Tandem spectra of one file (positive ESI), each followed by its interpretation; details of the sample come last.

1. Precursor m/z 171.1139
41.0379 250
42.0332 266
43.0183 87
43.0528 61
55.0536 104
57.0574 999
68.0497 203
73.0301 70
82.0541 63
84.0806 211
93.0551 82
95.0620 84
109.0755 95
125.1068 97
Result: C8H15N2O2+; most likely C8H14N2O2 as [M+H]+. No structure assigned. Elutes at 366 s.
Peaks: 125.1068 C7H13N2+ loss of CH2O2; 109.0755 C6H9N2+ loss of C2H6O2; 84.0806 C5H10N+ loss of C3H5NO2; 68.0497 C4H6N+ loss of C4H9NO2; 55.0536 C4H7+ loss of C4H8N2O2; 43.0183 C2H3O+ loss of C6H12N2O; 42.0332 C2H4N+ loss of C6H11NO2; 41.0379 C3H5+ loss of C5H10N2O2

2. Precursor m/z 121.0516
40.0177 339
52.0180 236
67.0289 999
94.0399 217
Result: C5H4N4, seen as [M+H]+. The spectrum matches Purine, c1ncc2nc[nH]c2n1 (MSI level 2). Class: Imidazopyrimidines. Elutes at 411 s.
Peaks: 94.0399 C4H4N3+ loss of HCN; 67.0289 C3H3N2+ loss of C2H2N2; 52.0180 C3H2N+ loss of C2H3N3; 40.0177 C2H2N+ loss of C3H3N3

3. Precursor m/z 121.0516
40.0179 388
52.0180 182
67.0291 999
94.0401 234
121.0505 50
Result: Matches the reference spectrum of Purine. Formula C5H4N4, ion [M+H]+, structure c1ncc2nc[nH]c2n1. Belongs to Organoheterocyclic compounds / Imidazopyrimidines. Elutes at 408 s.
Peaks: 121.0505 precursor; 94.0401 C4H4N3+ loss of HCN; 67.0291 C3H3N2+ loss of C2H2N2; 52.0180 C3H2N+ loss of C2H3N3; 40.0179 C2H2N+ loss of C3H3N3

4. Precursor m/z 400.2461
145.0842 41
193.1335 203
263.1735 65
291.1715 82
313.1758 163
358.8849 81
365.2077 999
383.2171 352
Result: C19H34N3O6+; most likely C19H30N2O6 as [M+NH4]+. No structure assigned. Elutes at 392 s.
Peaks: 383.2171 C19H31N2O6+ loss of NH3; 365.2077 C19H29N2O5+ loss of H2O + NH3; 313.1758 C15H25N2O5+ loss of C4H9NO; 193.1335 C11H17N2O+

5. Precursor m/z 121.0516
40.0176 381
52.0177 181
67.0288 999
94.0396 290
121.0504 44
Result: Putatively Purine (C5H4N4, [M+H]+): c1ncc2nc[nH]c2n1. Class: Organoheterocyclic compounds / Imidazopyrimidines. Elutes at 468 s.
Peaks: 121.0504 precursor; 94.0396 C4H4N3+ loss of HCN; 67.0288 C3H3N2+ loss of C2H2N2; 52.0177 C3H2N+ loss of C2H3N3; 40.0176 C2H2N+ loss of C3H3N3

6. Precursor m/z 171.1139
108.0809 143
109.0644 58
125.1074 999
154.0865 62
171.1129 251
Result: C8H15N2O2+; most likely C8H14N2O2 as [M+H]+. No structure assigned. Likely class: Carboxylic acids and derivatives. Elutes at 394 s.
Peaks: 171.1129 precursor; 154.0865 C8H12NO2+ loss of NH3; 125.1074 C7H13N2+ loss of CH2O2; 109.0644 C7H9O+ loss of CH6N2O; 108.0809 C7H10N+ loss of CH5NO2

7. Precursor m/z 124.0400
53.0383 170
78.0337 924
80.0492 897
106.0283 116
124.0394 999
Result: Level 2: nicotinic acid | C6H5NO2 | [M+H]+ | O=C(O)c1cccnc1 The spectrum does not separate it from Isonicotinic acid (O=C(O)c1ccncc1). (Organoheterocyclic compounds > Pyridines and derivatives). Elutes at 466 s.
Peaks: 124.0394 precursor; 106.0283 C6H4NO+ loss of H2O; 80.0492 C5H6N+ loss of CO2; 78.0337 C5H4N+ loss of CH2O2; 53.0383 C4H5+ loss of C2HNO2

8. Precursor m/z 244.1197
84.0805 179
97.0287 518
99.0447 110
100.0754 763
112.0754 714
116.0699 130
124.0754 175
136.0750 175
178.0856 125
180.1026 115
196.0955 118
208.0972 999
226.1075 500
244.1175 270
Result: Ion formula C11H18NO5+; adduct and structure open. Elutes at 453 s.
Peaks: 244.1175 precursor; 226.1075 C11H16NO4+ loss of H2O; 208.0972 C11H14NO3+ loss of 2 H2O; 180.1026 C10H14NO2+ loss of CH2O2 + H2O; 178.0856 C10H12NO2+ loss of CH6O3; 136.0750 C8H10NO+ loss of C3H8O4; 124.0754 C7H10NO+ loss of C4H8O4; 116.0699 C5H10NO2+ loss of C6H8O3; 112.0754 C6H10NO+ loss of C5H8O4; 100.0754 C5H10NO+ loss of C6H8O4; 99.0447 C5H7O2+ loss of C6H11NO3; 97.0287 C5H5O2+ loss of C6H13NO3; 84.0805 C5H10N+ loss of C6H8O5
Structure candidates for C11H19NO6 [M+H-H2O]+, most likely first: O=C1CCCCN1CC1(O)OC(CO)C(O)C1O (in silico) (0.09); O=C1CCCCN1CC1(O)OCC(O)C(O)C1O (in silico) (0.04); other (0.87)

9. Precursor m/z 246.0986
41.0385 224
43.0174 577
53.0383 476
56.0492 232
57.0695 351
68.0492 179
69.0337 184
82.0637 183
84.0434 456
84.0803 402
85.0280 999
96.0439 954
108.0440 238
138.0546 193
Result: Ion formula C10H16NO6+; adduct and structure open. Elutes at 436 s.
Peaks: 138.0546 C7H8NO2+ loss of C3H8O4; 108.0440 C6H6NO+ loss of C4H10O5; 96.0439 C5H6NO+ loss of C5H10O5; 85.0280 C4H5O2+ loss of C6H11NO4; 84.0803 C5H10N+ loss of C5H6O6; 84.0434 C4H6NO+ loss of C6H10O5; 69.0337 C4H5O+ loss of C6H11NO5; 68.0492 C4H6N+ loss of C6H10O6; 57.0695 C4H9+ loss of C6H7NO6; 56.0492 C3H6N+ loss of C7H10O6; 53.0383 C4H5+ loss of C6H11NO6; 43.0174 C2H3O+; 41.0385 C3H5+
Structure candidates for C10H17NO7 [M+H-H2O]+, most likely first: CC(=O)NC1C(O)OC(COC(C)=O)C(O)C1O (0.04); CC(=O)NC1C(O)OC(CO)C(OC(C)=O)C1O (0.04); CC(=O)N(C(C)=O)C1C(O)OC(CO)C(O)C1O (0.04); other (0.88)

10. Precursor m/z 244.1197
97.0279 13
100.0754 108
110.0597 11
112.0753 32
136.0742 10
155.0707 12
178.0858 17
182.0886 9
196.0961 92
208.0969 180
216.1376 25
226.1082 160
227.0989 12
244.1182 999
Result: Ion formula C11H18NO5+; adduct and structure open. Elutes at 455 s.
Peaks: 244.1182 precursor; 226.1082 C11H16NO4+ loss of H2O; 208.0969 C11H14NO3+ loss of 2 H2O; 196.0961 C10H14NO3+ loss of CH4O2; 178.0858 C10H12NO2+ loss of CH6O3; 155.0707 C8H11O3+ loss of C3H7NO2; 112.0753 C6H10NO+ loss of C5H8O4; 110.0597 C6H8NO+ loss of C5H10O4; 100.0754 C5H10NO+ loss of C6H8O4; 97.0279 C5H5O2+ loss of C6H13NO3
Structure candidates for C11H19NO6 [M+H-H2O]+, most likely first: O=C1CCCCN1CC1(O)OC(CO)C(O)C1O (in silico) (0.09); O=C1CCCCN1CC1(O)OCC(O)C(O)C1O (in silico) (0.04); other (0.87)

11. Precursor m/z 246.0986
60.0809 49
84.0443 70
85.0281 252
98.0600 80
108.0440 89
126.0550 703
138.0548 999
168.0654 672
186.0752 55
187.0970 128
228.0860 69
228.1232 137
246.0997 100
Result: Ion formula C10H16NO6+; adduct and structure open. Elutes at 435 s.
Peaks: 246.0997 precursor; 228.0860 C10H14NO5+ loss of H2O; 187.0970 C9H15O4+ loss of CHNO2; 186.0752 C8H12NO4+ loss of C2H4O2; 168.0654 C8H10NO3+ loss of C2H6O3; 138.0548 C7H8NO2+ loss of C3H8O4; 126.0550 C6H8NO2+ loss of C4H8O4; 108.0440 C6H6NO+ loss of C4H10O5; 98.0600 C5H8NO+ loss of C5H8O5; 85.0281 C4H5O2+ loss of C6H11NO4; 84.0443 C4H6NO+ loss of C6H10O5; 60.0809 C3H10N+ loss of C7H6O6

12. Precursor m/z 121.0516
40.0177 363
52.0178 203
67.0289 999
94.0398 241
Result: Purine, C5H4N4, [M+H]+, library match (level 2). SMILES c1ncc2nc[nH]c2n1. Elutes at 442 s.
Peaks: 94.0398 C4H4N3+ loss of HCN; 67.0289 C3H3N2+ loss of C2H2N2; 52.0178 C3H2N+ loss of C2H3N3; 40.0177 C2H2N+ loss of C3H3N3

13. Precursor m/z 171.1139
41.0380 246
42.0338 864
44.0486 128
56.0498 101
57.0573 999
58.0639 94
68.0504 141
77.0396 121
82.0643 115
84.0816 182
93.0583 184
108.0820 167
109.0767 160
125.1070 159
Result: C8H15N2O2+; most likely C8H14N2O2 as [M+H]+. No structure assigned. Elutes at 394 s.
Peaks: 125.1070 C7H13N2+ loss of CH2O2; 109.0767 C6H9N2+ loss of C2H6O2; 84.0816 C5H10N+ loss of C3H5NO2; 82.0643 C5H8N+ loss of C3H7NO2; 68.0504 C4H6N+ loss of C4H9NO2; 56.0498 C3H6N+ loss of C5H9NO2; 44.0486 C2H6N+ loss of C6H9NO2; 42.0338 C2H4N+ loss of C6H11NO2; 41.0380 C3H5+ loss of C5H10N2O2

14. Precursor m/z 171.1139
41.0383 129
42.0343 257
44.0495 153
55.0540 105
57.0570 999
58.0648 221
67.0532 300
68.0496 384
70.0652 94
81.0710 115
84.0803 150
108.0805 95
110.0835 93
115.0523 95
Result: Ion formula C8H15N2O2+; adduct and structure open. Elutes at 398 s.
Peaks: 108.0805 C7H10N+ loss of CH5NO2; 84.0803 C5H10N+ loss of C3H5NO2; 70.0652 C4H8N+ loss of C4H7NO2; 68.0496 C4H6N+ loss of C4H9NO2; 67.0532 C5H7+ loss of C3H8N2O2; 58.0648 C3H8N+ loss of C5H7NO2; 55.0540 C4H7+ loss of C4H8N2O2; 44.0495 C2H6N+ loss of C6H9NO2; 42.0343 C2H4N+ loss of C6H11NO2; 41.0383 C3H5+ loss of C5H10N2O2

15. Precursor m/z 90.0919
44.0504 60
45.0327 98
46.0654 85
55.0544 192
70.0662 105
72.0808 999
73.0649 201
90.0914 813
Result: C4H12NO+; most likely C4H11NO as [M+H]+. No structure assigned. Elutes at 395 s.
Peaks: 90.0914 precursor; 73.0649 C4H9O+ loss of NH3; 72.0808 C4H10N+ loss of H2O; 55.0544 C4H7+ loss of H2O + NH3; 46.0654 C2H8N+ loss of C2H4O; 45.0327 C2H5O+ loss of C2H7N; 44.0504 C2H6N+ loss of C2H6O
Structure candidates for C4H11NO [M+H]+, most likely first: Dimethylethanolamine, CN(C)CCO (0.40); 4-Amino-1-butanol, NCCCCO (0.09); 3-aminobutan-2-ol, CC(N)C(C)O (0.04); other (0.47)

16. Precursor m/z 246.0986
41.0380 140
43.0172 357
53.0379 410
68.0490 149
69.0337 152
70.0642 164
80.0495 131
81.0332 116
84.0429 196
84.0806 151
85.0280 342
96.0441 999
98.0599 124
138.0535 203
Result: Ion formula C10H16NO6+; adduct and structure open. Elutes at 431 s.
Peaks: 98.0599 C5H8NO+ loss of C5H8O5; 96.0441 C5H6NO+ loss of C5H10O5; 85.0280 C4H5O2+ loss of C6H11NO4; 84.0806 C5H10N+ loss of C5H6O6; 81.0332 C5H5O+ loss of C5H11NO5; 80.0495 C5H6N+ loss of C5H10O6; 70.0642 C4H8N+ loss of C6H8O6; 69.0337 C4H5O+ loss of C6H11NO5; 68.0490 C4H6N+ loss of C6H10O6; 53.0379 C4H5+ loss of C6H11NO6; 43.0172 C2H3O+; 41.0380 C3H5+
Structure candidates for C10H17NO7 [M+H-H2O]+, most likely first: CC(=O)NC1C(O)OC(COC(C)=O)C(O)C1O (0.04); CC(=O)NC1C(O)OC(CO)C(OC(C)=O)C1O (0.04); CC(=O)N(C(C)=O)C1C(O)OC(CO)C(O)C1O (0.04); other (0.88)

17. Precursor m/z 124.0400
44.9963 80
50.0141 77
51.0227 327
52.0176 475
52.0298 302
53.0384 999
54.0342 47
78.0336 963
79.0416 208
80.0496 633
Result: [M+H]+, C6H5NO2, O=C(O)c1cccnc1, nicotinic acid [level 2]. Elutes at 463 s.
Peaks: 80.0496 C5H6N+ loss of CO2; 79.0416 C5H5N+•; 78.0336 C5H4N+ loss of CH2O2; 53.0384 C4H5+ loss of C2HNO2; 52.0176 C3H2N+ loss of C3H4O2; 51.0227 C4H3+ loss of C2H3NO2; 44.9963 CHO2+ loss of C5H5N

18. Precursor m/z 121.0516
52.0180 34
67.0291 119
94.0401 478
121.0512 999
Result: Purine, C5H4N4, [M+H]+, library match (level 2). SMILES n1cncc2nc[nH]c12. Class: Imidazopyrimidines. Elutes at 379 s.
Peaks: 121.0512 precursor; 94.0401 C4H4N3+ loss of HCN; 67.0291 C3H3N2+ loss of C2H2N2; 52.0180 C3H2N+ loss of C2H3N3

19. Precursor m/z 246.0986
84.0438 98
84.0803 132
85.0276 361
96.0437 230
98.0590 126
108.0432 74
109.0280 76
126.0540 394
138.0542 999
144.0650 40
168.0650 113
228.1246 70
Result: Ion formula C10H16NO6+; adduct and structure open. Elutes at 431 s.
Peaks: 168.0650 C8H10NO3+ loss of C2H6O3; 144.0650 C6H10NO3+ loss of C4H6O3; 138.0542 C7H8NO2+ loss of C3H8O4; 126.0540 C6H8NO2+ loss of C4H8O4; 109.0280 C6H5O2+ loss of C4H11NO4; 98.0590 C5H8NO+ loss of C5H8O5; 96.0437 C5H6NO+ loss of C5H10O5; 85.0276 C4H5O2+ loss of C6H11NO4; 84.0803 C5H10N+ loss of C5H6O6; 84.0438 C4H6NO+ loss of C6H10O5
Structure candidates for C10H17NO7 [M+H-H2O]+, most likely first: CC(=O)NC1C(O)OC(COC(C)=O)C(O)C1O (0.10); CC(=O)N(C(C)=O)C1C(O)OC(CO)C(O)C1O (0.09); CC(=O)NC1C(O)OC(CO)C(OC(C)=O)C1O (0.04); other (0.77)

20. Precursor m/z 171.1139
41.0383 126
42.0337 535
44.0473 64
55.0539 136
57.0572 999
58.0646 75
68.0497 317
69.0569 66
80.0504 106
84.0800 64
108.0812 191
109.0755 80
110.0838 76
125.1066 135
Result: Ion formula C8H15N2O2+; adduct and structure open. Elutes at 450 s.
Peaks: 125.1066 C7H13N2+ loss of CH2O2; 109.0755 C6H9N2+ loss of C2H6O2; 108.0812 C7H10N+ loss of CH5NO2; 84.0800 C5H10N+ loss of C3H5NO2; 80.0504 C5H6N+ loss of C3H9NO2; 68.0497 C4H6N+ loss of C4H9NO2; 58.0646 C3H8N+ loss of C5H7NO2; 55.0539 C4H7+ loss of C4H8N2O2; 42.0337 C2H4N+ loss of C6H11NO2; 41.0383 C3H5+ loss of C5H10N2O2

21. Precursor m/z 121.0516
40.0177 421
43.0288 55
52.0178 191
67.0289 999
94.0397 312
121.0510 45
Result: Purine, C5H4N4, [M+H]+, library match (level 2). SMILES c1ncc2nc[nH]c2n1. Elutes at 472 s.
Peaks: 121.0510 precursor; 94.0397 C4H4N3+ loss of HCN; 67.0289 C3H3N2+ loss of C2H2N2; 52.0178 C3H2N+ loss of C2H3N3; 40.0177 C2H2N+ loss of C3H3N3

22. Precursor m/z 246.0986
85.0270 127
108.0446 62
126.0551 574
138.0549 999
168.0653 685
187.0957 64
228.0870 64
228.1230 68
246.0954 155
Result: Ion formula C10H16NO6+; adduct and structure open. Elutes at 430 s.
Peaks: 246.0954 precursor; 228.0870 C10H14NO5+ loss of H2O; 187.0957 C9H15O4+ loss of CHNO2; 168.0653 C8H10NO3+ loss of C2H6O3; 138.0549 C7H8NO2+ loss of C3H8O4; 126.0551 C6H8NO2+ loss of C4H8O4; 108.0446 C6H6NO+ loss of C4H10O5

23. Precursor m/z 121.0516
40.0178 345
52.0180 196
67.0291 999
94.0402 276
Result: C5H4N4, seen as [M+H]+. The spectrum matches Purine, [nH]1cnc2cncnc12 (MSI level 2). Belongs to Organoheterocyclic compounds / Imidazopyrimidines. Elutes at 376 s.
Peaks: 94.0402 C4H4N3+ loss of HCN; 67.0291 C3H3N2+ loss of C2H2N2; 52.0180 C3H2N+ loss of C2H3N3; 40.0178 C2H2N+ loss of C3H3N3

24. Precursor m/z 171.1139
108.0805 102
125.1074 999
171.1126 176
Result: C8H15N2O2+; most likely C8H14N2O2 as [M+H]+. No structure assigned. Likely class: Carboxylic acids and derivatives. Elutes at 449 s.
Peaks: 171.1126 precursor; 125.1074 C7H13N2+ loss of CH2O2; 108.0805 C7H10N+ loss of CH5NO2

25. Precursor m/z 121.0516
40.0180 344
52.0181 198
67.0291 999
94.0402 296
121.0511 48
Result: C5H4N4, seen as [M+H]+. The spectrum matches Purine, c1ncc2nc[nH]c2n1 (MSI level 2). Elutes at 379 s.
Peaks: 121.0511 precursor; 94.0402 C4H4N3+ loss of HCN; 67.0291 C3H3N2+ loss of C2H2N2; 52.0181 C3H2N+ loss of C2H3N3; 40.0180 C2H2N+ loss of C3H3N3

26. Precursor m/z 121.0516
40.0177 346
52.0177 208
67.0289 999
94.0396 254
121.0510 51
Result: [M+H]+, C5H4N4, c1ncc2nc[nH]c2n1, Purine [level 2]. Class: Imidazopyrimidines. Elutes at 440 s.
Peaks: 121.0510 precursor; 94.0396 C4H4N3+ loss of HCN; 67.0289 C3H3N2+ loss of C2H2N2; 52.0177 C3H2N+ loss of C2H3N3; 40.0177 C2H2N+ loss of C3H3N3

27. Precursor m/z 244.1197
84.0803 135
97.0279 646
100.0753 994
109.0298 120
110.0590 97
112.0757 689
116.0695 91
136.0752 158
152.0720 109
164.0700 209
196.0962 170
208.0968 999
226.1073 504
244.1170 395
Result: Ion formula C11H18NO5+; adduct and structure open. Elutes at 456 s.
Peaks: 244.1170 precursor; 226.1073 C11H16NO4+ loss of H2O; 208.0968 C11H14NO3+ loss of 2 H2O; 196.0962 C10H14NO3+ loss of CH4O2; 164.0700 C9H10NO2+ loss of C2H8O3; 136.0752 C8H10NO+ loss of C3H8O4; 112.0757 C6H10NO+ loss of C5H8O4; 110.0590 C6H8NO+ loss of C5H10O4; 100.0753 C5H10NO+ loss of C6H8O4; 97.0279 C5H5O2+ loss of C6H13NO3; 84.0803 C5H10N+ loss of C6H8O5
Structure candidates for C11H19NO6 [M+H-H2O]+, most likely first: O=C1CCCCN1CC1(O)OC(CO)C(O)C1O (in silico) (0.09); O=C1CCCCN1CC1(O)OCC(O)C(O)C1O (in silico) (0.04); other (0.87)

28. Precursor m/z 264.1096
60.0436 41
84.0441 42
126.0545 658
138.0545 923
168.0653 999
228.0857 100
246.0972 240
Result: C10H18NO7+; most likely C10H17NO7 as [M+H]+. No structure assigned. Likely class: Organooxygen compounds. Elutes at 432 s.
Peaks: 246.0972 C10H16NO6+ loss of H2O; 228.0857 C10H14NO5+ loss of 2 H2O; 168.0653 C8H10NO3+ loss of C2H8O4; 138.0545 C7H8NO2+ loss of C3H10O5; 126.0545 C6H8NO2+ loss of C4H10O5; 84.0441 C4H6NO+ loss of C6H12O6; 60.0436 C2H6NO+
Structure candidates for C10H17NO7 [M+H]+, most likely first: CC(=O)NC1C(O)OC(COC(C)=O)C(O)C1O (0.28); CC(=O)N(C(C)=O)C1C(O)OC(CO)C(O)C1O (0.09); other (0.63)

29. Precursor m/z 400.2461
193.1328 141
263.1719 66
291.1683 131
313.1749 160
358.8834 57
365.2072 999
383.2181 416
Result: C19H34N3O6+; most likely C19H30N2O6 as [M+NH4]+. No structure assigned. Elutes at 398 s.
Peaks: 383.2181 C19H31N2O6+ loss of NH3; 365.2072 C19H29N2O5+ loss of H2O + NH3; 313.1749 C15H25N2O5+ loss of C4H9NO; 193.1328 C11H17N2O+

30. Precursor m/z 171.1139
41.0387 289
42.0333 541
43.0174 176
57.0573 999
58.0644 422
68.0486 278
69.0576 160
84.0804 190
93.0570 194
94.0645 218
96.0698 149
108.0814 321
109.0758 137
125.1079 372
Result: C8H15N2O2+; most likely C8H14N2O2 as [M+H]+. No structure assigned. Elutes at 460 s.
Peaks: 125.1079 C7H13N2+ loss of CH2O2; 109.0758 C6H9N2+ loss of C2H6O2; 108.0814 C7H10N+ loss of CH5NO2; 94.0645 C6H8N+ loss of C2H7NO2; 93.0570 C6H7N+•; 84.0804 C5H10N+ loss of C3H5NO2; 68.0486 C4H6N+ loss of C4H9NO2; 58.0644 C3H8N+ loss of C5H7NO2; 43.0174 C2H3O+ loss of C6H12N2O; 42.0333 C2H4N+ loss of C6H11NO2; 41.0387 C3H5+ loss of C5H10N2O2

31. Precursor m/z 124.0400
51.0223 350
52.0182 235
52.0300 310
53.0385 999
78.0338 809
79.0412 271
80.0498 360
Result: Level 2: nicotinic acid | C6H5NO2 | [M+H]+ | O=C(O)c1cccnc1 Could also be Isonicotinic acid (O=C(O)c1ccncc1). Elutes at 467 s.
Peaks: 80.0498 C5H6N+ loss of CO2; 79.0412 C5H5N+•; 78.0338 C5H4N+ loss of CH2O2; 53.0385 C4H5+ loss of C2HNO2; 52.0182 C3H2N+ loss of C3H4O2; 51.0223 C4H3+ loss of C2H3NO2

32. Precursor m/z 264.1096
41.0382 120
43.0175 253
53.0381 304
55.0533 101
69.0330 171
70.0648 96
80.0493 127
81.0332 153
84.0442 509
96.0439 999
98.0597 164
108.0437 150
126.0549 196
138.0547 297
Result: C10H18NO7+; most likely C10H17NO7 as [M+H]+. No structure assigned. Elutes at 433 s.
Peaks: 138.0547 C7H8NO2+ loss of C3H10O5; 126.0549 C6H8NO2+ loss of C4H10O5; 108.0437 C6H6NO+ loss of C4H12O6; 98.0597 C5H8NO+ loss of C5H10O6; 96.0439 C5H6NO+ loss of C5H12O6; 84.0442 C4H6NO+ loss of C6H12O6; 81.0332 C5H5O+ loss of C5H13NO6; 80.0493 C5H6N+ loss of C5H12O7; 70.0648 C4H8N+ loss of C6H10O7; 69.0330 C4H5O+ loss of C6H13NO6; 55.0533 C4H7+; 53.0381 C4H5+; 43.0175 C2H3O+; 41.0382 C3H5+
Structure candidates for C10H17NO7 [M+H]+, most likely first: CC(=O)NC1C(O)OC(COC(C)=O)C(O)C1O (0.11); CC(=O)NC1C(O)OC(CO)C(OC(C)=O)C1O (0.06); other (0.83)

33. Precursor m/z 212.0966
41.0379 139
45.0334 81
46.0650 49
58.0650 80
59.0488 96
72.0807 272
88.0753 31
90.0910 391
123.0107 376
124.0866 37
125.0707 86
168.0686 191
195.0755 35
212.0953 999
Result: Ion formula C7H18NO4S+; adduct and structure open. Likely class: Organic sulfonic acids and derivatives. Elutes at 469 s.
Peaks: 212.0953 precursor; 168.0686 C5H14NO3S+ loss of C2H4O; 123.0107 C3H7O3S+ loss of C4H11NO; 90.0910 C4H12NO+ loss of C3H6O3S; 88.0753 C4H10NO+ loss of C3H8O3S; 72.0807 C4H10N+ loss of C3H8O4S; 59.0488 C3H7O+ loss of C4H11NO3S; 58.0650 C3H8N+ loss of C4H10O4S; 46.0650 C2H8N+ loss of C5H10O4S; 45.0334 C2H5O+ loss of C5H13NO3S; 41.0379 C3H5+ loss of C4H13NO4S
Structure candidates for C7H17NO4S [M+H]+, most likely first: C[N+](C)(CCO)CCCS(=O)(=O)[O-] (0.30); other (0.70)

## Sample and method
Source: Mus musculus
MS platform: Agilent 6545 series quadrupole
Preparation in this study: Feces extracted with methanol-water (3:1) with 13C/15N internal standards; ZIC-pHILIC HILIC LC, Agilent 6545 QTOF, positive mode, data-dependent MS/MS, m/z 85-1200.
Sample: mouse group: B; material: feces; time: day 14; strain: C57BL/6
Project: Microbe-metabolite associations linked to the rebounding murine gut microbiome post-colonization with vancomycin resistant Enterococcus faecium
